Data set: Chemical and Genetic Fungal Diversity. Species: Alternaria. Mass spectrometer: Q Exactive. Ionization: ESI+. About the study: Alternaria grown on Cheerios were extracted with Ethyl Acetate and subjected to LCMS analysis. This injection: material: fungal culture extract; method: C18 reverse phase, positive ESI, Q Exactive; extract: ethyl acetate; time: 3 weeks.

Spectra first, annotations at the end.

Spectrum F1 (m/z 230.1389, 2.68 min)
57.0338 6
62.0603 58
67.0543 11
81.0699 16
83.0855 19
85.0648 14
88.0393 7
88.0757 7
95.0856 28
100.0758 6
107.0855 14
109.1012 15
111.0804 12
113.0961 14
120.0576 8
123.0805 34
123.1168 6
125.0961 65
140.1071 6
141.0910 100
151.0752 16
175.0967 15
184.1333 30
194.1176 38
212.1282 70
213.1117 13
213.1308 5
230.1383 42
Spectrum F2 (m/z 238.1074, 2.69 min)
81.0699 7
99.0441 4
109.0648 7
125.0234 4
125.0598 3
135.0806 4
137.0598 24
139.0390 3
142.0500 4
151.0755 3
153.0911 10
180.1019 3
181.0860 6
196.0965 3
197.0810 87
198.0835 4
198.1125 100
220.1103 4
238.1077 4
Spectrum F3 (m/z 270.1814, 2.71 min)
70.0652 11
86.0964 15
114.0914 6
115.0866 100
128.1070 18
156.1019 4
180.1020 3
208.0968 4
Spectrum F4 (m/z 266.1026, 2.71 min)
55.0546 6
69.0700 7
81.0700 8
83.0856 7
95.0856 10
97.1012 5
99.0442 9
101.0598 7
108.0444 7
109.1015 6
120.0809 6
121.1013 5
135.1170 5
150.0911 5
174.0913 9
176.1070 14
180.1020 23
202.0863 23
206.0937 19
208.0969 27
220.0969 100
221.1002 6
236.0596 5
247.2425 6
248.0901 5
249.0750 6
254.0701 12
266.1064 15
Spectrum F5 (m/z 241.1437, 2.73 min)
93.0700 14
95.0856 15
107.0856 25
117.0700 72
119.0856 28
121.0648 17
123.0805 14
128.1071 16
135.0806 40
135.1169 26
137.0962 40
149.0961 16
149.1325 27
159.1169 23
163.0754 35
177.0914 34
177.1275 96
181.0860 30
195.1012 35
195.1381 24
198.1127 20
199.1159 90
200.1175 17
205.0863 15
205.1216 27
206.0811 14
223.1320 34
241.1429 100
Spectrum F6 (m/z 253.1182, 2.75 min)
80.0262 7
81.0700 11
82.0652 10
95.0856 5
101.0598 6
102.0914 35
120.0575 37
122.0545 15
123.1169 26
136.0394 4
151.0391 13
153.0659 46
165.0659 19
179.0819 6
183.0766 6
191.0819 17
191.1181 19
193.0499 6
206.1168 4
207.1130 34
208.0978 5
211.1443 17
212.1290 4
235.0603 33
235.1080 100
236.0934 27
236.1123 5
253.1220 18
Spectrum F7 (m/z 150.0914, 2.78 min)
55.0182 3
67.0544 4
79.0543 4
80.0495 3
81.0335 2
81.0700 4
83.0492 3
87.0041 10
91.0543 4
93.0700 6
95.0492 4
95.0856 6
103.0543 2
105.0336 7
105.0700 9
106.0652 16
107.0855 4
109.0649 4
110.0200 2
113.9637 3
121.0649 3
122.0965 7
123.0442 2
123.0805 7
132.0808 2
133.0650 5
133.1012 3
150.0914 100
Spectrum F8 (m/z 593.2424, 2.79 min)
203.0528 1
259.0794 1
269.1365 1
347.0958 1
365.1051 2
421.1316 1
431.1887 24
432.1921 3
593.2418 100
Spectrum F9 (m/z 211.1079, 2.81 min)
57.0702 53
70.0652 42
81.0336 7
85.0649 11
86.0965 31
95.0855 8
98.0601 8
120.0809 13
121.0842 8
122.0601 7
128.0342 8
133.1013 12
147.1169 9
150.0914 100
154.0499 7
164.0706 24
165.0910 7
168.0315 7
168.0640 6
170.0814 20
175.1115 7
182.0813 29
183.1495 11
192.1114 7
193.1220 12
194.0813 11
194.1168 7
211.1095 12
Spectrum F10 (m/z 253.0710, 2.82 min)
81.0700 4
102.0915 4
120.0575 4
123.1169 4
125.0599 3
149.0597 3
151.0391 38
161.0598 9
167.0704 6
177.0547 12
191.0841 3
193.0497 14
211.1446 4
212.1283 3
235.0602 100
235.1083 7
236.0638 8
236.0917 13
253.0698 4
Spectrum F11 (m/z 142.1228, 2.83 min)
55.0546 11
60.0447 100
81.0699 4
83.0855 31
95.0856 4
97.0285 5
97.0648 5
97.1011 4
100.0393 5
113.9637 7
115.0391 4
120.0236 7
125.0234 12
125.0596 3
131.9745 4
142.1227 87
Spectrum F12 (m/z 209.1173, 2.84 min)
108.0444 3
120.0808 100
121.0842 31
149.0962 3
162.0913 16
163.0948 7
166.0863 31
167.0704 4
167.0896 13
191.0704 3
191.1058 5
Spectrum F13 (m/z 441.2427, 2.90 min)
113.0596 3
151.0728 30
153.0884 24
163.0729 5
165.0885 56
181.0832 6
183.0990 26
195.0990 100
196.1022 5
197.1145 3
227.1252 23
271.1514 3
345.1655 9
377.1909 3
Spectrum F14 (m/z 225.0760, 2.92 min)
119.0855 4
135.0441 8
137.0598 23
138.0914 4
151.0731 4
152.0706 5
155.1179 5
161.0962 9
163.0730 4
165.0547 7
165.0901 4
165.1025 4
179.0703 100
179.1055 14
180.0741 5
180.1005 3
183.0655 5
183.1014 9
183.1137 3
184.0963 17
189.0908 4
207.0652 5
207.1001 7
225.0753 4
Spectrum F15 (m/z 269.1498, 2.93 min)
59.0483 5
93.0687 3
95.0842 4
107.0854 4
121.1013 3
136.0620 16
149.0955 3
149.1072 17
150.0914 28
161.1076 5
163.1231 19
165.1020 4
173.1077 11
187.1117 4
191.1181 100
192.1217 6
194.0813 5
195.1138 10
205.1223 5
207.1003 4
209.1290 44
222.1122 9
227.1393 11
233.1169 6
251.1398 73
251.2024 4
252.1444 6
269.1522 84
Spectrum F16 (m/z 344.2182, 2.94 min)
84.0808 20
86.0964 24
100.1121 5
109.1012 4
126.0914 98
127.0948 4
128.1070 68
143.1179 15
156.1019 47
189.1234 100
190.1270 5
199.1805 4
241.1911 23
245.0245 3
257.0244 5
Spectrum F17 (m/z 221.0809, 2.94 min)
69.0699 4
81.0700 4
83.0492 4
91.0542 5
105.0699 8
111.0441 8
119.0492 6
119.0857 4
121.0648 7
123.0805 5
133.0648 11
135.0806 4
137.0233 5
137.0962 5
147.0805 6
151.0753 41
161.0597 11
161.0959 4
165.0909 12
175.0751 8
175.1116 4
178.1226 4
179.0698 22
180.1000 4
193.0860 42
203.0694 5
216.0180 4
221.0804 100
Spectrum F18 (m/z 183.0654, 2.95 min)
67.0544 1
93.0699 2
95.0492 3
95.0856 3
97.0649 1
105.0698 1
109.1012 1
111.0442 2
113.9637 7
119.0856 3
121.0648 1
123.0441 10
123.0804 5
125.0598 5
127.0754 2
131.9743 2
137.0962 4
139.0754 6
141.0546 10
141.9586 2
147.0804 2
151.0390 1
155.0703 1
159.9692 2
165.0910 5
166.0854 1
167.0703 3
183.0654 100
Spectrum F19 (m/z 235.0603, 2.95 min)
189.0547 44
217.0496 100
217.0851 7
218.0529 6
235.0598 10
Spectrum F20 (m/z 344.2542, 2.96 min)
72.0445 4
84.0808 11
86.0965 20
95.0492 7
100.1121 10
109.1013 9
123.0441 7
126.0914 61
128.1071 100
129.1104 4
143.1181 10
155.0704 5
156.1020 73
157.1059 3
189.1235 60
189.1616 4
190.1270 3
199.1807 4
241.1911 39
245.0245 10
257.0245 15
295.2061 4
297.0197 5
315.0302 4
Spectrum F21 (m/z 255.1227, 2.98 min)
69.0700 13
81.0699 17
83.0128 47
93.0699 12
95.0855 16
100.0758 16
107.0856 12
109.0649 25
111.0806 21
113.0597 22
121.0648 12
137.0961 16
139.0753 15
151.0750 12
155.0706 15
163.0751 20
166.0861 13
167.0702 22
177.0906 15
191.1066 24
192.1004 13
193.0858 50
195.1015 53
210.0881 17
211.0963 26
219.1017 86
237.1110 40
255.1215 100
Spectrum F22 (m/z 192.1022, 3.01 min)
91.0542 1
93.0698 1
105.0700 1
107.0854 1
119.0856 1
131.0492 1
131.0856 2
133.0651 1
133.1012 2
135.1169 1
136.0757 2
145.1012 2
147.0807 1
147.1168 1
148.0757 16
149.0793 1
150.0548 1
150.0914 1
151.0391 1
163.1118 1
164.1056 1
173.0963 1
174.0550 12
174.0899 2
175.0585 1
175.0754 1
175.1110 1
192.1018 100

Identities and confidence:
F1 (230.1389): The ion is C11H20NO4+.
Assigned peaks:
- 57.0338 = C3H5O+
- 62.0603 = C2H8NO+
- 67.0543 = C5H7+
- 81.0699 = C6H9+
- 83.0855 = C6H11+
- 85.0648 = C5H9O+
- 88.0393 = C3H6NO2+
- 88.0757 = C4H10NO+
- 95.0856 = C7H11+
- 100.0758 = C5H10NO+
- 107.0855 = C8H11+
- 109.1012 = C8H13+
- 111.0804 = C7H11O+
- 113.0961 = C7H13O+
- 123.0805 = C8H11O+
- 123.1168 = C9H15+
- 125.0961 = C8H13O+
- 140.1071 = C8H14NO+ loss of C3H6O3
- 141.0910 = C8H13O2+ loss of C3H7NO2
- 151.0752 = C9H11O2+ loss of C2H9NO2
- 175.0967 = C8H15O4+ loss of C3H5N
- 184.1333 = C10H18NO2+ loss of CH2O2
- 194.1176 = C11H16NO2+ loss of 2 H2O
- 212.1282 = C11H18NO3+ loss of H2O
- 213.1117 = C11H17O4+ loss of NH3
- 230.1383 = C11H20NO4+ precursor
F2 (238.1074): The ion is C12H16NO4+. Estimated probability 0.95.
Assigned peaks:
- 81.0699 = C6H9+
- 109.0648 = C7H9O+
- 125.0234 = C6H5O3+
- 137.0598 = C8H9O2+
- 142.0500 = C6H8NO3+ loss of C6H8O
- 153.0911 = C9H13O2+ loss of C3H3NO2
- 181.0860 = C10H13O3+ loss of C2H3NO
- 197.0810 = C10H13O4+ loss of C2H3N
- 238.1077 = C12H16NO4+ precursor
F3 (270.1814): Likely formula C13H23N3O3 ([M+H]+, ion C13H24N3O3+). Class: Carboxylic acids and derivatives.
Assigned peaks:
- 70.0652 = C4H8N+
- 86.0964 = C5H12N+
- 114.0914 = C6H12NO+
- 115.0866 = C5H11N2O+
- 128.1070 = C7H14NO+
- 156.1019 = C8H14NO2+
F4 (266.1026): Likely formula C13H15NO5 ([M+H]+, ion C13H16NO5+). Estimated probability 0.94.
Assigned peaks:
- 55.0546 = C4H7+
- 69.0700 = C5H9+
- 81.0700 = C6H9+
- 83.0856 = C6H11+
- 95.0856 = C7H11+
- 97.1012 = C7H13+
- 99.0442 = C5H7O2+
- 101.0598 = C5H9O2+
- 108.0444 = C6H6NO+
- 109.1015 = C8H13+
- 120.0809 = C8H10N+
- 135.1170 = C10H15+
- 150.0911 = C9H12NO+
- 174.0913 = C11H12NO+ loss of C2H4O4
- 176.1070 = C11H14NO+ loss of C2H2O4
- 180.1020 = C10H14NO2+ loss of C3H2O3
- 202.0863 = C12H12NO2+ loss of CH2O2 + H2O
- 206.0937 = C12H14O3+•
- 208.0969 = C11H14NO3+ loss of C2H2O2
- 220.0969 = C12H14NO3+ loss of CH2O2
- 249.0750 = C13H13O5+ loss of NH3
F5 (241.1437): Likely formula C13H20O4 ([M+H]+, ion C13H21O4+). Estimated probability 0.94.
Assigned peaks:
- 93.0700 = C7H9+
- 95.0856 = C7H11+
- 107.0856 = C8H11+
- 117.0700 = C9H9+
- 119.0856 = C9H11+
- 121.0648 = C8H9O+
- 123.0805 = C8H11O+
- 135.0806 = C9H11O+
- 135.1169 = C10H15+
- 137.0962 = C9H13O+
- 149.0961 = C10H13O+ loss of C3H8O3
- 149.1325 = C11H17+ loss of C2H4O4
- 159.1169 = C12H15+ loss of CH6O4
- 163.0754 = C10H11O2+ loss of C3H10O2
- 177.0914 = C11H13O2+ loss of C2H8O2
- 177.1275 = C12H17O+ loss of CH2O2 + H2O
- 181.0860 = C10H13O3+ loss of C3H8O
- 195.1012 = C11H15O3+ loss of C2H6O
- 195.1381 = C12H19O2+ loss of CH2O2
- 205.1216 = C13H17O2+ loss of 2 H2O
- 223.1320 = C13H19O3+ loss of H2O
- 241.1429 = C13H21O4+ precursor
F6 (253.1182): The ion is C12H17N2O4+. Estimated probability 0.99.
Assigned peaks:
- 81.0700 = C6H9+
- 82.0652 = C5H8N+
- 95.0856 = C7H11+
- 101.0598 = C5H9O2+
- 102.0914 = C5H12NO+
- 120.0575 = C8H8O+•
- 123.1169 = C9H15+
- 151.0391 = C8H7O3+
- 153.0659 = C7H9N2O2+
- 165.0659 = C8H9N2O2+ loss of C4H8O2
- 179.0819 = C9H11N2O2+ loss of C3H6O2
- 183.0766 = C8H11N2O3+ loss of C4H6O
- 191.0819 = C10H11N2O2+ loss of C2H6O2
- 191.1181 = C11H15N2O+ loss of CH2O3
- 193.0499 = C10H9O4+ loss of C2H8N2
- 207.1130 = C11H15N2O2+ loss of CH2O2
- 208.0978 = C11H14NO3+ loss of CH3NO
- 235.1080 = C12H15N2O3+ loss of H2O
F7 (150.0914): The ion is C9H12NO+. Estimated probability 0.99.
Assigned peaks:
- 55.0182 = C3H3O+ loss of C6H9N
- 67.0544 = C5H7+ loss of C4H5NO
- 79.0543 = C6H7+ loss of C3H5NO
- 80.0495 = C5H6N+ loss of C4H6O
- 81.0335 = C5H5O+ loss of C4H7N
- 81.0700 = C6H9+ loss of C3H3NO
- 83.0492 = C5H7O+ loss of C4H5N
- 91.0543 = C7H7+ loss of C2H5NO
- 93.0700 = C7H9+ loss of C2H3NO
- 95.0492 = C6H7O+ loss of C3H5N
- 95.0856 = C7H11+ loss of C2HNO
- 103.0543 = C8H7+ loss of CH5NO
- 105.0336 = C7H5O+ loss of C2H7N
- 105.0700 = C8H9+ loss of CH3NO
- 106.0652 = C7H8N+ loss of C2H4O
- 107.0855 = C8H11+ loss of HNCO
- 109.0649 = C7H9O+ loss of C2H3N
- 121.0649 = C8H9O+ loss of CH3N
- 122.0965 = C8H12N+ loss of CO
- 123.0805 = C8H11O+ loss of HCN
- 132.0808 = C9H10N+ loss of H2O
- 133.0650 = C9H9O+ loss of NH3
- 150.0914 = C9H12NO+ precursor
F8 (593.2424): Likely formula C24H42O15 ([M+Na]+, ion C24H42NaO15+).
Assigned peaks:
- 269.1365 = C12H22NaO5+
- 347.0958 = C12H20NaO10+
- 365.1051 = C12H22NaO11+
- 421.1316 = C15H26NaO12+
- 431.1887 = C18H32NaO10+
- 593.2418 = C24H42NaO15+ precursor
F9 (211.1079): The ion is C10H15N2O3+. Estimated probability 0.98.
Assigned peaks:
- 57.0702 = C4H9+
- 70.0652 = C4H8N+
- 81.0336 = C5H5O+
- 85.0649 = C5H9O+
- 86.0965 = C5H12N+
- 95.0855 = C7H11+
- 98.0601 = C5H8NO+
- 120.0809 = C8H10N+ loss of C2H5NO3
- 122.0601 = C7H8NO+ loss of C3H7NO2
- 128.0342 = C5H6NO3+ loss of C5H9N
- 150.0914 = C9H12NO+ loss of CH3NO2
- 154.0499 = C7H8NO3+ loss of C3H7N
- 164.0706 = C9H10NO2+ loss of CH5NO
- 170.0814 = C8H12NO3+ loss of C2H3N
- 182.0813 = C9H12NO3+ loss of CH3N
- 194.0813 = C10H12NO3+ loss of NH3
- 211.1095 = C10H15N2O3+ precursor
F10 (253.0710): Likely formula C12H12O6 ([M+H]+, ion C12H13O6+).
Assigned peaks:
- 151.0391 = C8H7O3+
- 161.0598 = C10H9O2+ loss of C2H4O4
- 167.0704 = C9H11O3+ loss of C3H2O3
- 177.0547 = C10H9O3+ loss of C2H4O3
- 193.0497 = C10H9O4+ loss of C2H4O2
- 235.0602 = C12H11O5+ loss of H2O
- 253.0698 = C12H13O6+ precursor
F11 (142.1228): Likely formula C8H15NO ([M+H]+, ion C8H16NO+).
Assigned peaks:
- 55.0546 = C4H7+ loss of C4H9NO
- 60.0447 = C2H6NO+ loss of C6H10
- 83.0855 = C6H11+ loss of C2H5NO
- 95.0856 = C7H11+ loss of CH5NO
- 97.0648 = C6H9O+ loss of C2H7N
- 142.1227 = C8H16NO+ precursor
Chance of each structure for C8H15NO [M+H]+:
- N-Cyclohexylacetamide, CC(=O)NC1CCCCC1 (0.47)
- other (0.53)
F12 (209.1173): No confident match or formula.
F13 (441.2427): Not annotated.
F14 (225.0760): Likely formula C11H12O5 ([M+H]+, ion C11H13O5+). Estimated probability 0.94.
Assigned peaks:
- 135.0441 = C8H7O2+ loss of C3H6O3
- 137.0598 = C8H9O2+ loss of C3H4O3
- 165.0547 = C9H9O3+ loss of C2H4O2
- 179.0703 = C10H11O3+ loss of CH2O2
- 183.0655 = C9H11O4+ loss of C2H2O
- 207.0652 = C11H11O4+ loss of H2O
- 225.0753 = C11H13O5+ precursor
F15 (269.1498): Not annotated.
F16 (344.2182): Likely formula C16H29N3O5 ([M+H]+, ion C16H30N3O5+).
Assigned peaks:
- 84.0808 = C5H10N+
- 86.0964 = C5H12N+
- 100.1121 = C6H14N+
- 109.1012 = C8H13+
- 126.0914 = C7H12NO+
- 128.1070 = C7H14NO+
- 143.1179 = C7H15N2O+
- 156.1019 = C8H14NO2+
- 189.1234 = C8H17N2O3+
- 199.1805 = C11H23N2O+
- 241.1911 = C13H25N2O2+
F17 (221.0809): The ion is C12H13O4+. Estimated probability 1.00.
Assigned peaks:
- 69.0699 = C5H9+
- 81.0700 = C6H9+
- 83.0492 = C5H7O+
- 91.0542 = C7H7+
- 105.0699 = C8H9+
- 111.0441 = C6H7O2+
- 119.0492 = C8H7O+
- 119.0857 = C9H11+
- 121.0648 = C8H9O+
- 123.0805 = C8H11O+ loss of C4H2O3
- 133.0648 = C9H9O+ loss of C3H4O3
- 135.0806 = C9H11O+ loss of C3H2O3
- 137.0233 = C7H5O3+ loss of C5H8O
- 137.0962 = C9H13O+ loss of C3O3
- 147.0805 = C10H11O+ loss of C2H2O3
- 151.0753 = C9H11O2+ loss of C3H2O2
- 161.0597 = C10H9O2+ loss of C2H4O2
- 165.0909 = C10H13O2+ loss of C2O2
- 175.0751 = C11H11O2+ loss of CH2O2
- 179.0698 = C10H11O3+ loss of C2H2O
- 193.0860 = C11H13O3+ loss of CO
- 203.0694 = C12H11O3+ loss of H2O
- 221.0804 = C12H13O4+ precursor
F18 (183.0654): The ion is C9H11O4+. Estimated probability 0.99.
Assigned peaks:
- 67.0544 = C5H7+
- 93.0699 = C7H9+ loss of C2H2O4
- 95.0492 = C6H7O+ loss of C3H4O3
- 95.0856 = C7H11+ loss of C2O4
- 97.0649 = C6H9O+ loss of C3H2O3
- 105.0698 = C8H9+ loss of CH2O4
- 111.0442 = C6H7O2+ loss of C3H4O2
- 121.0648 = C8H9O+ loss of CH2O3
- 123.0441 = C7H7O2+ loss of C2H4O2
- 125.0598 = C7H9O2+ loss of C2H2O2
- 127.0754 = C7H11O2+ loss of C2O2
- 139.0754 = C8H11O2+ loss of CO2
- 141.0546 = C7H9O3+ loss of C2H2O
- 151.0390 = C8H7O3+ loss of CH4O
- 155.0703 = C8H11O3+ loss of CO
- 183.0654 = C9H11O4+ precursor
F19 (235.0603): Likely formula C12H10O5 ([M+H]+, ion C12H11O5+).
Assigned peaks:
- 189.0547 = C11H9O3+ loss of CH2O2
- 217.0496 = C12H9O4+ loss of H2O
- 235.0598 = C12H11O5+ precursor
Chance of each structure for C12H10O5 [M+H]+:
- Cc1cc(=O)c2c(CC(=O)O)cc(O)cc2o1 (0.12)
- Anhydrobrazilic Acid, COc1ccc2c(=O)c(CC(=O)O)coc2c1 (0.08)
- 6-acetyl-5,7-dihydroxy-2-methylchromen-4-one, CC(=O)c1c(O)cc2oc(C)cc(=O)c2c1O (0.04)
- other (0.76)
F20 (344.2542): Tentative composition C17H34N3O4+.
Assigned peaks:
- 84.0808 = C5H10N+
- 86.0965 = C5H12N+
- 95.0492 = C6H7O+
- 100.1121 = C6H14N+
- 109.1013 = C8H13+
- 123.0441 = C7H7O2+
- 126.0914 = C7H12NO+
- 128.1071 = C7H14NO+
- 143.1181 = C7H15N2O+
- 155.0704 = C8H11O3+
- 156.1020 = C8H14NO2+
- 189.1235 = C8H17N2O3+
- 199.1807 = C11H23N2O+
- 241.1911 = C13H25N2O2+
F21 (255.1227): Likely formula C13H18O5 ([M+H]+, ion C13H19O5+).
Assigned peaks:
- 69.0700 = C5H9+
- 81.0699 = C6H9+
- 83.0128 = C4H3O2+
- 93.0699 = C7H9+
- 95.0855 = C7H11+
- 107.0856 = C8H11+
- 109.0649 = C7H9O+
- 111.0806 = C7H11O+
- 113.0597 = C6H9O2+
- 121.0648 = C8H9O+
- 137.0961 = C9H13O+
- 139.0753 = C8H11O2+
- 151.0750 = C9H11O2+
- 155.0706 = C8H11O3+
- 163.0751 = C10H11O2+ loss of C3H8O3
- 167.0702 = C9H11O3+ loss of C4H8O2
- 177.0906 = C11H13O2+ loss of C2H6O3
- 191.1066 = C12H15O2+ loss of CH2O2 + H2O
- 193.0858 = C11H13O3+ loss of C2H6O2
- 195.1015 = C11H15O3+ loss of C2H4O2
- 210.0881 = C11H14O4+•
- 211.0963 = C11H15O4+ loss of C2H4O
- 219.1017 = C13H15O3+ loss of 2 H2O
- 255.1215 = C13H19O5+ precursor
Chance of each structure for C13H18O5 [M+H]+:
- CC(=CC(C)(O)C(C)O)c1cc(O)c(C)c(=O)o1 (in silico) (0.11)
- other (0.89)
F22 (192.1022): The ion is C11H14NO2+. Estimated probability 1.00.
Assigned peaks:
- 91.0542 = C7H7+
- 93.0698 = C7H9+ loss of C4H5NO2
- 105.0700 = C8H9+ loss of C3H5NO2
- 107.0854 = C8H11+ loss of C3H3NO2
- 119.0856 = C9H11+ loss of C2H3NO2
- 131.0492 = C9H7O+ loss of C2H7NO
- 131.0856 = C10H11+ loss of CH3NO2
- 133.0651 = C9H9O+ loss of C2H5NO
- 133.1012 = C10H13+ loss of CHNO2
- 136.0757 = C8H10NO+ loss of C3H4O
- 147.0807 = C10H11O+ loss of CH3NO
- 148.0757 = C9H10NO+ loss of C2H4O
- 150.0548 = C8H8NO2+ loss of C3H6
- 150.0914 = C9H12NO+ loss of C2H2O
- 175.0754 = C11H11O2+ loss of NH3
- 192.1018 = C11H14NO2+ precursor
